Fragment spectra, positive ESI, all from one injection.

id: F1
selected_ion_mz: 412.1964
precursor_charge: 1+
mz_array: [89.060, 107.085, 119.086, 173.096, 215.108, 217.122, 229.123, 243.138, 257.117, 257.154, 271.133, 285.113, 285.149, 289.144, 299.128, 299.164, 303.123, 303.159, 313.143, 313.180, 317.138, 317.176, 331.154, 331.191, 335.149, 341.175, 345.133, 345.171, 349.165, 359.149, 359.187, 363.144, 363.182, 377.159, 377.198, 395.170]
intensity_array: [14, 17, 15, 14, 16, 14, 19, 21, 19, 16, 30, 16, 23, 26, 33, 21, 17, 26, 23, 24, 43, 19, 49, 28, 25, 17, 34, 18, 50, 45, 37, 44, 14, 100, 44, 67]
ion: ["C4H9O2+", "C8H11+", "C9H11+", "C12H13O+", "C14H15O2+", "C14H17O2+", "C15H17O2+", "C16H19O2+", null, "C17H21O2+", "C17H19O3+", "C17H17O4+", "C18H21O3+", "C17H21O4+", "C18H19O4+", "C19H23O3+", "C17H19O5+", "C18H23O4+", "C19H21O4+ (loss of CH9NO4)", null, "C18H21O5+ (loss of C2H9NO3)", "C19H25O4+ (loss of CH5NO4)", "C19H23O5+ (loss of CH7NO3)", null, "C18H23O6+ (loss of C2H7NO2)", null, "C19H21O6+ (loss of CH9NO2)", null, "C19H25O6+ (loss of CH5NO2)", "C20H23O6+ (loss of 2 H2O + NH3)", null, "C19H23O7+ (loss of CH7NO)", null, "C20H25O7+ (loss of H2O + NH3)", null, "C20H27O8+ (loss of NH3)"]
Ion C20H30NO8+, likely [M+NH4]+ of C20H26O8; structure open. (p = 0.96). Retention 413 s.

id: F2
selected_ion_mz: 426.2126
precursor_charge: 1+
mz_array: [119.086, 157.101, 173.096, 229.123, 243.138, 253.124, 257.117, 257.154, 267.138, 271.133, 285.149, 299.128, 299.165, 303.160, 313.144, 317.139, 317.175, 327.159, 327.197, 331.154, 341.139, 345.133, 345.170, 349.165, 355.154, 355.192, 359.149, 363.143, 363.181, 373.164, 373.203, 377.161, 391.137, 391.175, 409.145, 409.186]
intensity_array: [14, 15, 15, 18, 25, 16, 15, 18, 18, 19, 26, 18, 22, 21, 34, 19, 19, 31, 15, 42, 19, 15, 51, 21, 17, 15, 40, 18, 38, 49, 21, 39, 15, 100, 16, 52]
ion: ["C9H11+", "C12H13+", "C12H13O+", "C15H17O2+", "C16H19O2+", null, null, "C17H21O2+", "C18H19O2+", null, "C18H21O3+", "C18H19O4+", "C19H23O3+", "C18H23O4+", "C19H21O4+", "C18H21O5+", "C19H25O4+", "C20H23O4+ (loss of CH9NO4)", null, "C19H23O5+ (loss of C2H9NO3)", "C20H21O5+ (loss of CH11NO3)", "C19H21O6+ (loss of C2H11NO2)", "C20H25O5+ (loss of CH7NO3)", "C19H25O6+ (loss of C2H7NO2)", "C21H23O5+ (loss of H9NO3)", null, "C20H23O6+ (loss of CH9NO2)", "C19H23O7+ (loss of C2H9NO)", "C20H27O6+ (loss of CH5NO2)", "C21H25O6+ (loss of 2 H2O + NH3)", null, "C20H25O7+ (loss of CH7NO)", null, "C21H27O7+ (loss of H2O + NH3)", null, "C21H29O8+ (loss of NH3)"]
Ion C21H32NO8+, likely [M+NH4]+ of C21H28O8; structure open. (p = 0.95). Retention 413 s.

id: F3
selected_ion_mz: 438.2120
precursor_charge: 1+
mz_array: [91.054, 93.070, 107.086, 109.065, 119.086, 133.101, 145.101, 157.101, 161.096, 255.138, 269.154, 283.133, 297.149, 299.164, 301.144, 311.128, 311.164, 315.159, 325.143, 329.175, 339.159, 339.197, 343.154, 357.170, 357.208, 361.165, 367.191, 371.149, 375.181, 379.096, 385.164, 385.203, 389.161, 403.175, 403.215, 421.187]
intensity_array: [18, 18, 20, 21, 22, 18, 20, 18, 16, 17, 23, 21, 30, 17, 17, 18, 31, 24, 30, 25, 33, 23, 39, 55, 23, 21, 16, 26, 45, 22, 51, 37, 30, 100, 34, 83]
ion: ["C7H7+", "C7H9+", "C8H11+", "C7H9O+", "C9H11+", "C10H13+", "C11H13+", "C12H13+", "C11H13O+", "C17H19O2+", "C18H21O2+", null, "C19H21O3+", "C19H23O3+", "C18H21O4+", "C19H19O4+", "C20H23O3+", "C19H23O4+", "C20H21O4+", "C20H25O4+", "C21H23O4+ (loss of CH9NO4)", null, "C20H23O5+ (loss of C2H9NO3)", "C21H25O5+ (loss of CH7NO3)", null, "C20H25O6+ (loss of C2H7NO2)", null, "C21H23O6+ (loss of CH9NO2)", "C21H27O6+ (loss of CH5NO2)", null, "C22H25O6+ (loss of 2 H2O + NH3)", null, "C21H25O7+ (loss of CH7NO)", "C22H27O7+ (loss of H2O + NH3)", null, "C22H29O8+ (loss of NH3)"]
Ion C22H32NO8+, likely [M+NH4]+ of C22H28O8; structure open. (p = 0.96). Retention 413 s.

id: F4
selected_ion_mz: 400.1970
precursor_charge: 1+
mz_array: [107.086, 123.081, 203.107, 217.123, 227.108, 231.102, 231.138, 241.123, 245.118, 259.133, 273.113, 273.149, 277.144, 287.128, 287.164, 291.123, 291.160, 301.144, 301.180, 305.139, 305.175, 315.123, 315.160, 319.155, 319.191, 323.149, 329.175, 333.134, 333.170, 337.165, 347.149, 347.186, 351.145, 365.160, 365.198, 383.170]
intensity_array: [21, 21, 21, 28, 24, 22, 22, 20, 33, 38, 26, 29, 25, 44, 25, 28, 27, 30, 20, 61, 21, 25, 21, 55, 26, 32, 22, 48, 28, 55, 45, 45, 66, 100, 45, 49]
ion: ["C8H11+", "C8H11O+", "C13H15O2+", "C14H17O2+", null, null, "C15H19O2+", "C16H17O2+", null, "C16H19O3+", "C16H17O4+", "C17H21O3+", "C16H21O4+", "C17H19O4+", "C18H23O3+", "C16H19O5+", "C17H23O4+", "C18H21O4+ (loss of CH9NO4)", null, "C17H21O5+ (loss of C2H9NO3)", "C18H25O4+ (loss of CH5NO4)", "C18H19O5+ (loss of CH11NO3)", null, "C18H23O5+ (loss of CH7NO3)", null, "C17H23O6+ (loss of C2H7NO2)", null, "C18H21O6+ (loss of CH9NO2)", null, "C18H25O6+ (loss of CH5NO2)", "C19H23O6+ (loss of 2 H2O + NH3)", null, "C18H23O7+ (loss of CH7NO)", "C19H25O7+ (loss of H2O + NH3)", null, "C19H27O8+ (loss of NH3)"]
Ion C19H30NO8+, likely [M+NH4]+ of C19H26O8; structure open. (p = 0.96). Retention 414 s.

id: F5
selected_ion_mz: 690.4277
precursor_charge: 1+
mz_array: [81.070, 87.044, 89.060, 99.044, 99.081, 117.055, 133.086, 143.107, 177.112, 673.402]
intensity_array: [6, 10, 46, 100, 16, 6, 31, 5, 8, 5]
ion: ["C6H9+", "C4H7O2+", "C4H9O2+", "C5H7O2+", "C6H11O+", "C5H9O3+", "C6H13O3+", "C8H15O2+", "C8H17O4+", "C31H61O15+ (loss of NH3)"]
Ion C31H64NO15+, likely [M+NH4]+ of C31H60O15; structure open. Class: Organooxygen compounds. (p = 0.99). Retention 414 s.
Possible structures for C31H60O15 [M+NH4]+ (probability): C#CCOCCOCCOCCOCCOCCOCCOCCOCCOCCOCCOCCOCCOCCOCCO, p=0.19 | C=CC(=O)OCCOCCOCCOCCOCCOCCOCCOCCOCCOCCOCCOCCOCCOCC, p=0.06 | something else, p=0.75

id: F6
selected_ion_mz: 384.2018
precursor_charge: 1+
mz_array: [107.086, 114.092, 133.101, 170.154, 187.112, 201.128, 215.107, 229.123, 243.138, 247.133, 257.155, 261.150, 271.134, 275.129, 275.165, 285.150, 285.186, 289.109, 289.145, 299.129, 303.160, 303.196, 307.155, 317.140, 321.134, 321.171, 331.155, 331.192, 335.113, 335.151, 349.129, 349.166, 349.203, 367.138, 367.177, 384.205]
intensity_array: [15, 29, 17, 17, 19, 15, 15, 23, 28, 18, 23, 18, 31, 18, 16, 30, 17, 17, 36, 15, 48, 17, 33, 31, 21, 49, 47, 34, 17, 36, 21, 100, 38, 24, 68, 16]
ion: ["C8H11+", null, "C10H13+", "C10H20NO+", "C13H15O+", "C14H17O+", null, null, "C16H19O2+", "C15H19O3+", "C17H21O2+", "C16H21O3+", "C17H19O3+", "C16H19O4+", "C17H23O3+", "C18H21O3+ (loss of CH9NO4)", null, "C16H17O5+ (loss of C3H13NO2)", "C17H21O4+ (loss of C2H9NO3)", "C18H19O4+ (loss of CH11NO3)", "C18H23O4+ (loss of CH7NO3)", null, "C17H23O5+ (loss of C2H7NO2)", "C18H21O5+ (loss of CH9NO2)", "C17H21O6+ (loss of C2H9NO)", "C18H25O5+ (loss of CH5NO2)", "C19H23O5+ (loss of 2 H2O + NH3)", null, null, "C18H23O6+ (loss of CH7NO)", null, "C19H25O6+ (loss of H2O + NH3)", null, null, "C19H27O7+ (loss of NH3)", "precursor"]
Composition C19H30NO7+; not identified further. (p = 1.00). Retention 416 s.

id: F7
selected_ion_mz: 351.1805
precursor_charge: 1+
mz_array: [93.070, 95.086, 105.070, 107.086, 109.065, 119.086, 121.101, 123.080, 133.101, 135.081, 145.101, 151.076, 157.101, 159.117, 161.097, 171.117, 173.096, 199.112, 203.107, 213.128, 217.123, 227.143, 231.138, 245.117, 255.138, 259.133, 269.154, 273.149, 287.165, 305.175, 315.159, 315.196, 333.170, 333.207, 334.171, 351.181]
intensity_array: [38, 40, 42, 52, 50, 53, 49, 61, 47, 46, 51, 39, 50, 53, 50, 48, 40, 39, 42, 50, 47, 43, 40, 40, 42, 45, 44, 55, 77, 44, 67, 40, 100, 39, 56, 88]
ion: ["C7H9+", "C7H11+", "C8H9+", "C8H11+", "C7H9O+", "C9H11+", "C9H13+", "C8H11O+", "C10H13+", "C9H11O+", "C11H13+", "C9H11O2+", "C12H13+", "C12H15+", "C11H13O+", "C13H15+", "C12H13O+", "C14H15O+", "C13H15O2+", "C15H17O+", "C14H17O2+", "C16H19O+", "C15H19O2+", "C15H17O3+", "C17H19O2+ (loss of C2H8O4)", "C16H19O3+ (loss of C3H8O3)", "C18H21O2+ (loss of CH6O4)", "C17H21O3+ (loss of C2H6O3)", "C18H23O3+ (loss of CH2O2 + H2O)", "C18H25O4+ (loss of CH2O2)", "C19H23O4+ (loss of 2 H2O)", null, "C19H25O5+ (loss of H2O)", null, null, "precursor"]
Composition C19H27O6+; not identified further. (p = 1.00). Retention 416 s.

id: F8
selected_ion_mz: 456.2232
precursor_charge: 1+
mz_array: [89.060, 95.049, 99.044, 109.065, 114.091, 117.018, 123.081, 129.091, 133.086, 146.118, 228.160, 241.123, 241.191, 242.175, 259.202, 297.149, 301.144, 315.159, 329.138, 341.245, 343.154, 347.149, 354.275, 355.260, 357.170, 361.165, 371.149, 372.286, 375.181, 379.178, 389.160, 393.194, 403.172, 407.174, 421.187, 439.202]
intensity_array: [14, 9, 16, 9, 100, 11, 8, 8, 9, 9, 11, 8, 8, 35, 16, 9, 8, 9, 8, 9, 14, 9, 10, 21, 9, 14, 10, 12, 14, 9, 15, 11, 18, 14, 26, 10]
ion: ["C4H9O2+", "C6H7O+", "C5H7O2+", "C7H9O+", null, "C4H5O4+", "C8H11O+", "C7H13O2+", "C6H13O3+", null, "C12H22NO3+", "C16H17O2+", null, "C13H24NO3+", null, "C19H21O3+", null, "C19H23O4+", "C19H21O5+", null, "C20H23O5+", "C19H23O6+", null, null, "C21H25O5+ (loss of CH9NO4)", "C20H25O6+ (loss of C2H9NO3)", "C21H23O6+ (loss of CH11NO3)", null, "C21H27O6+ (loss of CH7NO3)", null, "C21H25O7+ (loss of CH9NO2)", null, null, null, "C22H29O8+ (loss of H2O + NH3)", null]
Composition C22H34NO9+; not identified further. (p = 0.99). Retention 418 s.

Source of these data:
Source given for the study: environmental samples
Mass spectrometer: Q Exactive
Preparation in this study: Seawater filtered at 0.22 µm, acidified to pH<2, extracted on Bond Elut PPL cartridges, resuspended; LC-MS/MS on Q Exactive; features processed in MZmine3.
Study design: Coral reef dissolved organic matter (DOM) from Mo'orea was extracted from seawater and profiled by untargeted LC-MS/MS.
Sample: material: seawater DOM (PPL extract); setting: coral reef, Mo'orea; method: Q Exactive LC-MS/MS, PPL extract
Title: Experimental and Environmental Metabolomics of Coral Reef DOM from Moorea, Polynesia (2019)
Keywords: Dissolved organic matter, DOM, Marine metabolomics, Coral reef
